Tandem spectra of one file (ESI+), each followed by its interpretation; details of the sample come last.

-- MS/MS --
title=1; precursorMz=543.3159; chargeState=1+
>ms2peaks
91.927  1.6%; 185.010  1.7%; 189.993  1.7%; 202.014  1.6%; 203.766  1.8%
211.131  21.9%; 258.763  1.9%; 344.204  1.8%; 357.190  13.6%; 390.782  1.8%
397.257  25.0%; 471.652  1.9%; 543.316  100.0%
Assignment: Likely formula C26H48O10 ([M+Na]+, ion C26H48NaO10+). Class: Fatty Acyls. It comes off at 902 s.
Peak formulas, by exact mass: 211.131 = C10H20NaO3+; 357.190 = C16H30NaO7+; 397.257 = C20H38NaO6+; 543.316 = C26H48NaO10+ precursor

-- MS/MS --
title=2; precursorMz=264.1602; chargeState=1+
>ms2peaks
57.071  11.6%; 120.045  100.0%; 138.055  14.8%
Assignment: Likely formula C15H21NO3 ([M+H]+, ion C15H22NO3+). Class: Benzene and substituted derivatives. It comes off at 888 s.
Ranked candidates for C15H21NO3 [M+H]+: N-octanoylanthranilic acid, CCCCCCCC(=O)Nc1ccccc1C(=O)O: 0.35; octanoyl 2-aminobenzoate, CCCCCCCC(=O)OC(=O)c1ccccc1N: 0.07; other: 0.58
Peak formulas, by exact mass: 57.071 = C4H9+; 120.045 = C7H6NO+; 138.055 = C7H8NO2+

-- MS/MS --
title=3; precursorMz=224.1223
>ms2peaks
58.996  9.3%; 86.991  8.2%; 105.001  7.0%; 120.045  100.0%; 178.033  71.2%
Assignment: No annotation. It comes off at 893 s.

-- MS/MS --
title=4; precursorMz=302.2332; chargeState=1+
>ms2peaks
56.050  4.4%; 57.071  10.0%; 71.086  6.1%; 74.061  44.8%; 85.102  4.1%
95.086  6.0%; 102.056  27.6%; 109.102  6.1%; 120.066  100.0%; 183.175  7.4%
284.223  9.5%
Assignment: Likely formula C16H31NO4 ([M+H]+, ion C16H32NO4+). Class: Carboxylic acids and derivatives. It comes off at 888 s.
Ranked candidates for C16H31NO4 [M+H]+: Thr-C12:0, CCCCCCCCCCCC(=O)NC(C(=O)O)C(C)O: 0.21; other: 0.79
Peak formulas, by exact mass: 56.050 = C3H6N+; 57.071 = C4H9+; 71.086 = C5H11+; 74.061 = C3H8NO+; 85.102 = C6H13+; 95.086 = C7H11+; 102.056 = C4H8NO2+; 109.102 = C8H13+; 120.066 = C4H10NO3+; 183.175 = C12H23O+; 284.223 = C16H30NO3+ loss of H2O

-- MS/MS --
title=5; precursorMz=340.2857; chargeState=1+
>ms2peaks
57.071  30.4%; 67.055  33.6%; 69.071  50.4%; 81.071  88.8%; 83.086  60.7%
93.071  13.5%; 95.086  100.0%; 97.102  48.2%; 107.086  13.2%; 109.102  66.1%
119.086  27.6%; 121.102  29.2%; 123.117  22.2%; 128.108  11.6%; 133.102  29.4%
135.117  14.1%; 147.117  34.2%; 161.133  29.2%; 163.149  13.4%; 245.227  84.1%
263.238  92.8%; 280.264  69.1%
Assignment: Composition C20H38NO3+; not identified further. It comes off at 896 s.
Peak formulas, by exact mass: 57.071 = C4H9+; 67.055 = C5H7+; 69.071 = C5H9+; 81.071 = C6H9+; 83.086 = C6H11+; 93.071 = C7H9+; 95.086 = C7H11+; 97.102 = C7H13+; 107.086 = C8H11+; 109.102 = C8H13+; 119.086 = C9H11+; 121.102 = C9H13+; 123.117 = C9H15+; 128.108 = C7H14NO+; 133.102 = C10H13+; 135.117 = C10H15+; 147.117 = C11H15+; 161.133 = C12H17+; 163.149 = C12H19+; 245.227 = C18H29+ loss of C2H9NO3; 263.238 = C18H31O+ loss of C2H7NO2; 280.264 = C18H34NO+ loss of C2H4O2

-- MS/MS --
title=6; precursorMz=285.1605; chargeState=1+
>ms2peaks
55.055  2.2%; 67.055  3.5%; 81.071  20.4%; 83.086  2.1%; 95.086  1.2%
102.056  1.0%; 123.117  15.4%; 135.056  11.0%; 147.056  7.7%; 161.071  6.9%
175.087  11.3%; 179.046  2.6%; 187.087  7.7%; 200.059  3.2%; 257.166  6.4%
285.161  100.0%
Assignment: Composition C17H21N2O2+; not identified further. It comes off at 894 s.
Peak formulas, by exact mass: 55.055 = C4H7+; 67.055 = C5H7+; 81.071 = C6H9+; 83.086 = C6H11+; 95.086 = C7H11+; 102.056 = C4H8NO2+; 123.117 = C9H15+; 135.056 = C7H7N2O+; 147.056 = C8H7N2O+; 161.071 = C9H9N2O+; 175.087 = C10H11N2O+; 187.087 = C11H11N2O+ loss of C6H10O; 200.059 = C11H8N2O2+•; 257.166 = C16H21N2O+ loss of CO; 285.161 = C17H21N2O2+ precursor

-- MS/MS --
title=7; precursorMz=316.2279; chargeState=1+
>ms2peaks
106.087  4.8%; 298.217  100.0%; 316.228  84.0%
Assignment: Likely formula C20H29NO2 ([M+H]+, ion C20H30NO2+). Class: Quinolines and derivatives. It comes off at 887 s.
Peak formulas, by exact mass: 106.087 = C4H12NO2+; 298.217 = C20H28NO+ loss of H2O; 316.228 = C20H30NO2+ precursor

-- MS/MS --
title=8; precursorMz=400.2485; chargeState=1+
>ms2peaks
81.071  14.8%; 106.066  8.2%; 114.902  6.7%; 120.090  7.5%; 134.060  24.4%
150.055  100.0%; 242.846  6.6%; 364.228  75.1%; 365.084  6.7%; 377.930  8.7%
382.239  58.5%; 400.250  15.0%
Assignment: Likely formula C24H33NO4 ([M+H]+, ion C24H34NO4+). It comes off at 894 s.
Ranked candidates for C24H33NO4 [M+H]+: CC(=CCCC(C)=CCc1cc(C(=O)O)ccc1N)CCC=C(C)CCC(=O)O (in silico): 0.17; other: 0.83
Peak formulas, by exact mass: 81.071 = C6H9+; 106.066 = C7H8N+; 134.060 = C8H8NO+; 150.055 = C8H8NO2+; 364.228 = C24H30NO2+ loss of 2 H2O; 382.239 = C24H32NO3+ loss of H2O; 400.250 = C24H34NO4+ precursor

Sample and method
Source: Pseudomonas putida
MS platform: Q Exactive
Preparation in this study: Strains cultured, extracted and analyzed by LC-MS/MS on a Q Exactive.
Strain: NA-1
Title: Tiny Earth JGI strains Batch 1
